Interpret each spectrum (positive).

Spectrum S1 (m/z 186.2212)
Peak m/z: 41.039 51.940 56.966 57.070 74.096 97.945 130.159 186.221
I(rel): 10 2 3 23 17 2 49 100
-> The ion is C12H28N+. Class: Organonitrogen compounds.
Assigned peaks: m/z 186.221 C12H28N+ precursor; m/z 130.159 C8H20N+ loss of C4H8; m/z 74.096 C4H12N+; m/z 57.070 C4H9+; m/z 41.039 C3H5+

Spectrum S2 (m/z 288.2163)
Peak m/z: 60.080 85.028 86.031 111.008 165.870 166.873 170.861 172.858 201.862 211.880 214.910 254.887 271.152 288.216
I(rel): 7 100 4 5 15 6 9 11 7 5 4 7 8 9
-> The ion is C15H30NO4+. Class: Fatty Acyls.
Assigned peaks: m/z 288.216 C15H30NO4+ precursor; m/z 111.008 C5H3O3+; m/z 85.028 C4H5O2+; m/z 60.080 C3H10N+

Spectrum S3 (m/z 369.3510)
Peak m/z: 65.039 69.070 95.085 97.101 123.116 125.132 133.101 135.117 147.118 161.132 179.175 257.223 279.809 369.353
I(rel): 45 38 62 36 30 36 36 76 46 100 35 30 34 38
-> The ion is C27H45+.
Assigned peaks: m/z 369.353 C27H45+ precursor; m/z 161.132 C12H17+; m/z 135.117 C10H15+; m/z 133.101 C10H13+; m/z 125.132 C9H17+; m/z 123.116 C9H15+; m/z 97.101 C7H13+; m/z 95.085 C7H11+; m/z 69.070 C5H9+; m/z 65.039 C5H5+
Structure candidates, most likely first: Cholesta-3,5-diene, CC(C)CCCC(C)C1CCC2C3CC=C4C=CCCC4(C)C3CCC12C as [M+H]+ 0.05; CC(CCC(C)(C)C)C1CCC2C3CC=C4CC(O)CCC4(C)C3CCC12C as [M+H-H2O]+ 0.05; Cholesterol, CC(C)CCCC(C)C1CCC2C3CC=C4CC(O)CCC4(C)C3CCC12C as [M+H-H2O]+ 0.04; none of these 0.86

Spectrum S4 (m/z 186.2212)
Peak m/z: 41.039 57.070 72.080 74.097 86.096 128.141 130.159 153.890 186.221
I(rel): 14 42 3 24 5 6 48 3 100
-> The ion is C12H28N+. Class: Organonitrogen compounds.
Assigned peaks: m/z 186.221 C12H28N+ precursor; m/z 130.159 C8H20N+ loss of C4H8; m/z 86.096 C5H12N+; m/z 74.097 C4H12N+; m/z 72.080 C4H10N+; m/z 57.070 C4H9+; m/z 41.039 C3H5+

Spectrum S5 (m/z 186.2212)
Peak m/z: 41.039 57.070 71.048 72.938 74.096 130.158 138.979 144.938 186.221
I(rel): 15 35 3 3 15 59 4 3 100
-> The ion is C12H28N+. Class: Organonitrogen compounds.
Assigned peaks: m/z 186.221 C12H28N+ precursor; m/z 130.158 C8H20N+ loss of C4H8; m/z 74.096 C4H12N+; m/z 57.070 C4H9+; m/z 41.039 C3H5+

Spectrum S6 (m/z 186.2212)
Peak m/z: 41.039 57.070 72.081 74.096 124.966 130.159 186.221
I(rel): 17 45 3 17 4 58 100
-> The ion is C12H28N+.
Assigned peaks: m/z 186.221 C12H28N+ precursor; m/z 130.159 C8H20N+ loss of C4H8; m/z 74.096 C4H12N+; m/z 72.081 C4H10N+; m/z 57.070 C4H9+; m/z 41.039 C3H5+

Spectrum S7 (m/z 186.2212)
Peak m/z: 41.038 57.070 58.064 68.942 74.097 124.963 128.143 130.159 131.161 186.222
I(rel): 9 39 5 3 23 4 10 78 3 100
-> The ion is C12H28N+. Class: Organonitrogen compounds.
Assigned peaks: m/z 186.222 C12H28N+ precursor; m/z 130.159 C8H20N+ loss of C4H8; m/z 128.143 C8H18N+ loss of C4H10; m/z 74.097 C4H12N+; m/z 58.064 C3H8N+; m/z 57.070 C4H9+; m/z 41.038 C3H5+

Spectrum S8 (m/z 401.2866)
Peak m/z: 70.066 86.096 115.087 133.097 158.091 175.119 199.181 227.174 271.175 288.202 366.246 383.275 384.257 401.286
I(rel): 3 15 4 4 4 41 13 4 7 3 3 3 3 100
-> [M+H]+ of C18H36N6O4: isoleucylleucylarginine, CCC(C)C(N)C(=O)NC(CC(C)C)C(=O)NC(CCCN=C(N)N)C(=O)O, or an isomer much like it. Class: Polypeptides.
Assigned peaks: m/z 401.286 C18H37N6O4+ precursor; m/z 384.257 C18H34N5O4+ loss of NH3; m/z 383.275 C18H35N6O3+ loss of H2O; m/z 288.202 C12H26N5O3+; m/z 271.175 C12H23N4O3+; m/z 227.174 C12H23N2O2+; m/z 199.181 C11H23N2O+; m/z 175.119 C6H15N4O2+; m/z 158.091 C6H12N3O2+; m/z 133.097 C5H13N2O2+; m/z 115.087 C5H11N2O+; m/z 86.096 C5H12N+; m/z 70.066 C4H8N+
Structure candidates for C18H36N6O4 [M+H]+, most likely first: leucylleucylarginine, CC(C)CC(N)C(=O)NC(CC(C)C)C(=O)NC(CCCN=C(N)N)C(=O)O 0.30; isoleucylleucylarginine, CCC(C)C(N)C(=O)NC(CC(C)C)C(=O)NC(CCCN=C(N)N)C(=O)O 0.04; leucylisoleucylarginine, CCC(C)C(NC(=O)C(N)CC(C)C)C(=O)NC(CCCN=C(N)N)C(=O)O 0.03; none of these 0.63

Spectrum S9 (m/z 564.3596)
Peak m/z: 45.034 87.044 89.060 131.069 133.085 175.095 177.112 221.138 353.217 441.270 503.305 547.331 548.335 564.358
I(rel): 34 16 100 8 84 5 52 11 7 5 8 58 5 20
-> C24H50O13, [M+NH4]+: dodecaethylene glycol or an isomer (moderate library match). C(COCCOCCOCCOCCO)OCCOCCOCCOCCOCCOCCOCCO.
Assigned peaks: m/z 564.358 C24H54NO13+ precursor; m/z 547.331 C24H51O13+ loss of NH3; m/z 503.305 C22H47O12+ loss of C2H7NO; m/z 221.138 C10H21O5+; m/z 177.112 C8H17O4+; m/z 175.095 C8H15O4+; m/z 133.085 C6H13O3+; m/z 131.069 C6H11O3+; m/z 89.060 C4H9O2+; m/z 87.044 C4H7O2+

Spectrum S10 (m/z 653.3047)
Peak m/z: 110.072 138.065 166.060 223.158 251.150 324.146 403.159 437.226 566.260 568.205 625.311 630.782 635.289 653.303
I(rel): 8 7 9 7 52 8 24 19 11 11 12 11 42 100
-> Likely formula C31H40N8O8 ([M+H]+, ion C31H41N8O8+).
Assigned peaks: m/z 653.303 C31H41N8O8+ precursor; m/z 635.289 C31H39N8O7+ loss of H2O; m/z 625.311 C30H41N8O7+ loss of CO; m/z 568.205 C25H28N8O8+•; m/z 566.260 C29H36N5O7+ loss of C2H5N3O; m/z 251.150 C12H19N4O2+; m/z 166.060 C7H8N3O2+; m/z 138.065 C6H8N3O+
Structure candidates for C31H40N8O8 [M+H]+, most likely first: CCC(C)C1NC(=O)C(Cc2cnc[nH]2)NC(=O)C(Cc2c[nH]c3ccccc23)NC(=O)C(CCC(=O)O)NC(=O)C(CO)NC1=O (in silico) 0.11; CC(C)CC1NC(=O)C(Cc2cnc[nH]2)NC(=O)C(Cc2c[nH]c3ccccc23)NC(=O)C(CCC(=O)O)NC(=O)C(CO)NC1=O (in silico) 0.05; none of these 0.84

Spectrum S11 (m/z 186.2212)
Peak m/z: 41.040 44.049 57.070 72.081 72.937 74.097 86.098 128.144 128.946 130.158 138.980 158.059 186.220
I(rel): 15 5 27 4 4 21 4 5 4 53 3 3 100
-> The ion is C12H28N+. Class: Organonitrogen compounds.
Assigned peaks: m/z 186.220 C12H28N+ precursor; m/z 130.158 C8H20N+ loss of C4H8; m/z 128.144 C8H18N+ loss of C4H10; m/z 74.097 C4H12N+; m/z 72.081 C4H10N+; m/z 57.070 C4H9+; m/z 44.049 C2H6N+

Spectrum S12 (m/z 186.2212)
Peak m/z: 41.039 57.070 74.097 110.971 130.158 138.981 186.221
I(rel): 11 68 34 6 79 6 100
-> The ion is C12H28N+. Class: Organonitrogen compounds.
Assigned peaks: m/z 186.221 C12H28N+ precursor; m/z 130.158 C8H20N+ loss of C4H8; m/z 74.097 C4H12N+; m/z 57.070 C4H9+; m/z 41.039 C3H5+

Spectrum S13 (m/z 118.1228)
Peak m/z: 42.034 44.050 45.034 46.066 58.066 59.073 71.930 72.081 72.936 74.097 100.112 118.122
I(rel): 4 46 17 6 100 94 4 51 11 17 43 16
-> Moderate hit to N,N-Diethylethanolamine, CCN(CC)CCO; C6H15NO as [M+H]+. The formula is firmer than the structure. Compound class: Organic nitrogen compounds / Organonitrogen compounds.
Assigned peaks: m/z 118.122 C6H16NO+ precursor; m/z 100.112 C6H14N+ loss of H2O; m/z 74.097 C4H12N+ loss of C2H4O; m/z 72.081 C4H10N+ loss of C2H6O; m/z 58.066 C3H8N+ loss of C3H8O; m/z 46.066 C2H8N+ loss of C4H8O; m/z 45.034 C2H5O+ loss of C4H11N; m/z 44.050 C2H6N+ loss of C4H10O

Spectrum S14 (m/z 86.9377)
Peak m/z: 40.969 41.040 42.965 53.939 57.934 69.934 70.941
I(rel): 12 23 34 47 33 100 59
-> No confident match or formula.

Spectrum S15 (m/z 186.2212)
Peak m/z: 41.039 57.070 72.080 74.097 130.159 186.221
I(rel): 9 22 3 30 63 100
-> The ion is C12H28N+. Class: Organonitrogen compounds.
Assigned peaks: m/z 186.221 C12H28N+ precursor; m/z 130.159 C8H20N+ loss of C4H8; m/z 74.097 C4H12N+; m/z 72.080 C4H10N+; m/z 57.070 C4H9+; m/z 41.039 C3H5+

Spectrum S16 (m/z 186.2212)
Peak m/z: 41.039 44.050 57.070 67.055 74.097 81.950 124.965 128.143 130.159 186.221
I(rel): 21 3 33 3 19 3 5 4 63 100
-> The ion is C12H28N+.
Assigned peaks: m/z 186.221 C12H28N+ precursor; m/z 130.159 C8H20N+ loss of C4H8; m/z 128.143 C8H18N+ loss of C4H10; m/z 74.097 C4H12N+; m/z 57.070 C4H9+; m/z 44.050 C2H6N+; m/z 41.039 C3H5+

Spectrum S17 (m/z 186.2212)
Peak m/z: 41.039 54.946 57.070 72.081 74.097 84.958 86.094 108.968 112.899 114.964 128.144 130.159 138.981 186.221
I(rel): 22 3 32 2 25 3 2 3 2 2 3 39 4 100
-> The ion is C12H28N+. Class: Organonitrogen compounds.
Assigned peaks: m/z 186.221 C12H28N+ precursor; m/z 130.159 C8H20N+ loss of C4H8; m/z 128.144 C8H18N+ loss of C4H10; m/z 74.097 C4H12N+; m/z 72.081 C4H10N+; m/z 57.070 C4H9+; m/z 41.039 C3H5+

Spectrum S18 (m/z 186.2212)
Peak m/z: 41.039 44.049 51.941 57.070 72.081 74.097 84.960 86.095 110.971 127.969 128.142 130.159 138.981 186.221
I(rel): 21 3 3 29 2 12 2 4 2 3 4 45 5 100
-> The ion is C12H28N+. Class: Organonitrogen compounds.
Assigned peaks: m/z 186.221 C12H28N+ precursor; m/z 130.159 C8H20N+ loss of C4H8; m/z 128.142 C8H18N+ loss of C4H10; m/z 86.095 C5H12N+; m/z 74.097 C4H12N+; m/z 72.081 C4H10N+; m/z 57.070 C4H9+; m/z 44.049 C2H6N+; m/z 41.039 C3H5+

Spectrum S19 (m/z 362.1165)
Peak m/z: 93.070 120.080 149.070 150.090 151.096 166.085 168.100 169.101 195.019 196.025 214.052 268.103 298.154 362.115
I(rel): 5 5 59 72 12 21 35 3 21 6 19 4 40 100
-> [M+H]+ of C17H19N3O4S: Omeprazole sulfone, COc1ccc2nc(S(=O)(=O)Cc3ncc(C)c(OC)c3C)[nH]c2c1. Class: Benzimidazoles.
Assigned peaks: m/z 362.115 C17H20N3O4S+ precursor; m/z 298.154 C17H20N3O2+ loss of O2S; m/z 214.052 C9H12NO3S+ from *S(=O)(=O)Cc1ncc(C)c(OC)c1C; m/z 150.090 C9H12NO+ from *Cc1ncc(C)c(OC)c1C; m/z 149.070 C8H9N2O+ from *c1nc2ccc(OC)cc2[nH]1; m/z 120.080 C8H10N+; m/z 93.070 C7H9+
Structure candidates for C17H19N3O4S [M+H]+, most likely first: Omeprazole sulfone, COc1ccc2nc(S(=O)(=O)Cc3ncc(C)c(OC)c3C)[nH]c2c1 0.94; none of these 0.06

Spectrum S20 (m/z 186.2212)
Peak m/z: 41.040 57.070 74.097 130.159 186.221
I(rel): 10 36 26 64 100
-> The ion is C12H28N+. Class: Organonitrogen compounds.
Assigned peaks: m/z 186.221 C12H28N+ precursor; m/z 130.159 C8H20N+ loss of C4H8; m/z 74.097 C4H12N+; m/z 57.070 C4H9+

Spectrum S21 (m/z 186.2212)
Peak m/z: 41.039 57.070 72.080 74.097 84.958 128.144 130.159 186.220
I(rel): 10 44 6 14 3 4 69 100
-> The ion is C12H28N+.
Assigned peaks: m/z 186.220 C12H28N+ precursor; m/z 130.159 C8H20N+ loss of C4H8; m/z 128.144 C8H18N+ loss of C4H10; m/z 74.097 C4H12N+; m/z 72.080 C4H10N+; m/z 57.070 C4H9+; m/z 41.039 C3H5+

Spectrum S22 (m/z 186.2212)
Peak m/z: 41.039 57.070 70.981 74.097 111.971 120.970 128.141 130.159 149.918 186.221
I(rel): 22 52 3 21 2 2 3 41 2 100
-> The ion is C12H28N+.
Assigned peaks: m/z 186.221 C12H28N+ precursor; m/z 130.159 C8H20N+ loss of C4H8; m/z 74.097 C4H12N+; m/z 57.070 C4H9+; m/z 41.039 C3H5+

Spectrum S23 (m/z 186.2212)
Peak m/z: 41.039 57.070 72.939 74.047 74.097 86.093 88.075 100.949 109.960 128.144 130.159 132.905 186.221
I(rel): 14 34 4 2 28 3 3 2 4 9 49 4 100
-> The ion is C12H28N+.
Assigned peaks: m/z 186.221 C12H28N+ precursor; m/z 130.159 C8H20N+ loss of C4H8; m/z 74.097 C4H12N+; m/z 57.070 C4H9+; m/z 41.039 C3H5+

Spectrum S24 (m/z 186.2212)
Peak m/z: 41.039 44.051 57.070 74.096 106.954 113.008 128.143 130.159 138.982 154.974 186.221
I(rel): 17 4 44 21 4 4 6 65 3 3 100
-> The ion is C12H28N+.
Assigned peaks: m/z 186.221 C12H28N+ precursor; m/z 130.159 C8H20N+ loss of C4H8; m/z 128.143 C8H18N+ loss of C4H10; m/z 74.096 C4H12N+; m/z 57.070 C4H9+; m/z 41.039 C3H5+

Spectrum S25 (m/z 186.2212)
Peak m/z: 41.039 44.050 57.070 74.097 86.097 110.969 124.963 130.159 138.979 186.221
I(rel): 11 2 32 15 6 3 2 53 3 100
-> The ion is C12H28N+. Class: Organonitrogen compounds.
Assigned peaks: m/z 186.221 C12H28N+ precursor; m/z 130.159 C8H20N+ loss of C4H8; m/z 86.097 C5H12N+; m/z 74.097 C4H12N+; m/z 57.070 C4H9+; m/z 44.050 C2H6N+; m/z 41.039 C3H5+

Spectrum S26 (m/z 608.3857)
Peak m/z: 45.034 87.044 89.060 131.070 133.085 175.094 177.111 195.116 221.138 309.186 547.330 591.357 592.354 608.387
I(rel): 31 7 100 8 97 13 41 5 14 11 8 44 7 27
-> C26H54O14, [M+NH4]+: HO-PEG13-OH or an isomer (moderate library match). OCCOCCOCCOCCOCCOCCOCCOCCOCCOCCOCCOCCOCCO.
Assigned peaks: m/z 608.387 C26H58NO14+ precursor; m/z 592.354 C25H54NO14+ loss of CH4; m/z 309.186 C21H25O2+; m/z 221.138 C10H21O5+; m/z 177.111 C8H17O4+; m/z 133.085 C6H13O3+; m/z 89.060 C4H9O2+; m/z 87.044 C4H7O2+

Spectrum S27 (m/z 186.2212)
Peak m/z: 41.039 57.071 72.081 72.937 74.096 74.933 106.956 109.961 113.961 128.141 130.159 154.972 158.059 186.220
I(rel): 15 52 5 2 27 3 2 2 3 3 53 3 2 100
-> The ion is C12H28N+. Class: Organonitrogen compounds.
Assigned peaks: m/z 186.220 C12H28N+ precursor; m/z 130.159 C8H20N+ loss of C4H8; m/z 74.096 C4H12N+; m/z 72.081 C4H10N+; m/z 57.071 C4H9+; m/z 41.039 C3H5+

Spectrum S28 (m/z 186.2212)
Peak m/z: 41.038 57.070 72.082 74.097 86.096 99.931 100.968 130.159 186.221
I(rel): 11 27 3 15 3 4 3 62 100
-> The ion is C12H28N+. Class: Organonitrogen compounds.
Assigned peaks: m/z 186.221 C12H28N+ precursor; m/z 130.159 C8H20N+ loss of C4H8; m/z 86.096 C5H12N+; m/z 74.097 C4H12N+; m/z 72.082 C4H10N+; m/z 57.070 C4H9+; m/z 41.038 C3H5+

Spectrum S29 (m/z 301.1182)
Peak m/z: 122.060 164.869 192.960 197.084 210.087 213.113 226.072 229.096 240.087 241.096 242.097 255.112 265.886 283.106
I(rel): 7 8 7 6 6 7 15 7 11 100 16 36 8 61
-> Likely formula C16H16N2O4 ([M+H]+, ion C16H17N2O4+).
Assigned peaks: m/z 283.106 C16H15N2O3+ loss of H2O; m/z 255.112 C15H15N2O2+ loss of CH2O2; m/z 241.096 C14H13N2O2+ loss of C2H4O2; m/z 229.096 C13H13N2O2+ loss of C3H4O2; m/z 226.072 C13H10N2O2+•; m/z 122.060 C7H8NO+
Structure candidates for C16H16N2O4 [M+H]+, most likely first: C=CC1=C(C)C(=CC2=NC(=O)C(CCC(=O)O)=C2C)NC1=O 0.15; none of these 0.85

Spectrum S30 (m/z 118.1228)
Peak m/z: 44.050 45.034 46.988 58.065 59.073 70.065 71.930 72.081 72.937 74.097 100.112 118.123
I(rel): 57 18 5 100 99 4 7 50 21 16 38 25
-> C6H15NO, [M+H]+: N,N-Diethylethanolamine or an isomer (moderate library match). N(CC)(CC)CCO.
Assigned peaks: m/z 118.123 C6H16NO+ precursor; m/z 100.112 C6H14N+ loss of H2O; m/z 74.097 C4H12N+ loss of C2H4O; m/z 72.081 C4H10N+ loss of C2H6O; m/z 70.065 C4H8N+ loss of C2H8O; m/z 58.065 C3H8N+ loss of C3H8O; m/z 45.034 C2H5O+ loss of C4H11N; m/z 44.050 C2H6N+ loss of C4H10O

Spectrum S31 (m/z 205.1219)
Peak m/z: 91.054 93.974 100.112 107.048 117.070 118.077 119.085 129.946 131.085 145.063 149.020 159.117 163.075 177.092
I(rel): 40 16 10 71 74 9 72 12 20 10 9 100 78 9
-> The ion is C13H17O2+. Class: Phenylpropanoic acids.
Assigned peaks: m/z 177.092 C11H13O2+ loss of C2H4; m/z 163.075 C10H11O2+ loss of C3H6; m/z 159.117 C12H15+ loss of CH2O2; m/z 131.085 C10H11+ loss of C3H6O2; m/z 119.085 C9H11+ loss of C4H6O2; m/z 117.070 C9H9+ loss of C4H8O2; m/z 107.048 C7H7O+ loss of C6H10O; m/z 91.054 C7H7+

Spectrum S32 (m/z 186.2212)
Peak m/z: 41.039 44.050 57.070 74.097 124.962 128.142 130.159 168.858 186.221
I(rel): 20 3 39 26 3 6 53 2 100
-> The ion is C12H28N+.
Assigned peaks: m/z 186.221 C12H28N+ precursor; m/z 130.159 C8H20N+ loss of C4H8; m/z 128.142 C8H18N+ loss of C4H10; m/z 74.097 C4H12N+; m/z 57.070 C4H9+; m/z 44.050 C2H6N+; m/z 41.039 C3H5+

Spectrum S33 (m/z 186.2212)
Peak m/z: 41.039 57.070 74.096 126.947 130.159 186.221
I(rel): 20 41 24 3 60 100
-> The ion is C12H28N+. Class: Organonitrogen compounds.
Assigned peaks: m/z 186.221 C12H28N+ precursor; m/z 130.159 C8H20N+ loss of C4H8; m/z 74.096 C4H12N+; m/z 57.070 C4H9+; m/z 41.039 C3H5+

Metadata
Source: Homo sapiens
MS platform: 6545 Q-TOF LC/MS
Data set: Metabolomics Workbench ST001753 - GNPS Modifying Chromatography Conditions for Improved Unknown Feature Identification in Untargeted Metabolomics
